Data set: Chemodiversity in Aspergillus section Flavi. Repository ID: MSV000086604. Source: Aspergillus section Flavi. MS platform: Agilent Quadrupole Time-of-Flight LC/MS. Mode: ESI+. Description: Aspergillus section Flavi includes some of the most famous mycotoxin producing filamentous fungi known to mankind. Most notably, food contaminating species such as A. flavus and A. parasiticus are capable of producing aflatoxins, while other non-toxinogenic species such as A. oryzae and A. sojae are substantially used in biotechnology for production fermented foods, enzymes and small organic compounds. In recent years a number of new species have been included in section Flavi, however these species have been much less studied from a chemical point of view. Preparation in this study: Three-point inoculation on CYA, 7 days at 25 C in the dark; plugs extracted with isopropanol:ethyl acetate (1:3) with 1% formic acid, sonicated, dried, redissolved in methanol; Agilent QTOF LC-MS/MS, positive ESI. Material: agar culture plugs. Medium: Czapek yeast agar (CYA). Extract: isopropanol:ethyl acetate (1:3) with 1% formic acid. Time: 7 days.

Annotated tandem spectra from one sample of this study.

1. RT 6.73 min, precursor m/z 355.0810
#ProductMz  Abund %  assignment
181.065  7  C13H9O+
221.059  6  C15H9O2+
237.054  14  C15H9O3+
238.061  17  C15H10O3+•
240.042  7
248.049  6
265.048  16  C16H9O4+
266.057  21  C16H10O4+•
279.029  34
281.045  15  C16H9O5+
282.051  10  C16H10O5+•
283.060  14  C16H11O5+
293.044  82  C17H9O5+
294.053  54  C17H10O5+•
296.031  14
311.055  34  C17H11O6+
322.048  100  C18H10O6+•
339.048  7  C18H11O7+
Call: C19H15O7+; most likely C19H14O7 as [M+H]+. No structure assigned.

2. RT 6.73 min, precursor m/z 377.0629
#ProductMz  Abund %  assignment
55.054  100  C4H7+
113.022  16  C3H6NaO3+
151.038  63  C8H7O3+
183.013  32
251.996  14
253.007  4
287.056  67  C15H11O6+
287.078  13
Call: C19H14NaO7+; most likely C19H14O7 as [M+Na]+. No structure assigned. This ion alone may not settle the call.

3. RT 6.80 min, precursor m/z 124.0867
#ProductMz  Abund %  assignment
42.033  92  C2H4N+
64.977  6
67.934  4
83.060  30  C4H7N2+
83.102  5
107.045  3
124.087  100  precursor
Call: Ion formula C6H10N3+; adduct and structure open.

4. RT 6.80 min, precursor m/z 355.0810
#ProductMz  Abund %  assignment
120.078  2
197.078  1
294.050  6  C17H10O5+•
311.059  6
322.047  14  C18H10O6+•
322.308  1
322.930  1
340.057  14  C18H12O7+•
343.810  1
355.081  100  precursor
Call: C19H15O7+; most likely C19H14O7 as [M+H]+. No structure assigned.
Candidates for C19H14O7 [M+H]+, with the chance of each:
  COc1c2c(c3oc4cccc(O)c4c(=O)c3c1OC)C1C=COC1O2: 0.16
  COc1ccc(O)c2c(=O)c3c(OC)c4c(cc3oc12)C1C=COC1O4: 0.07
  COc1cccc2oc3c4c(c(O)c(OC)c3c(=O)c12)OC1OC=CC41 (in silico): 0.06
  COc1c(O)ccc2oc3c4c(cc(OC)c3c(=O)c12)OC1OC=CC41 (in silico): 0.04
  something else: 0.67

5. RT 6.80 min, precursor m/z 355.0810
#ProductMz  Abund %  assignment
93.069  18  C7H9+
135.007  11
172.050  14
237.058  14
238.062  43  C15H10O3+•
252.040  13  C15H8O4+•
265.051  36
266.056  32  C16H10O4+•
268.123  13
279.028  41
281.043  28  C16H9O5+
282.053  18
283.060  19  C16H11O5+
293.042  100  C17H9O5+
294.052  83  C17H10O5+•
311.055  41  C17H11O6+
322.048  73  C18H10O6+•
340.060  10
Call: C19H15O7+; most likely C19H14O7 as [M+H]+. No structure assigned.
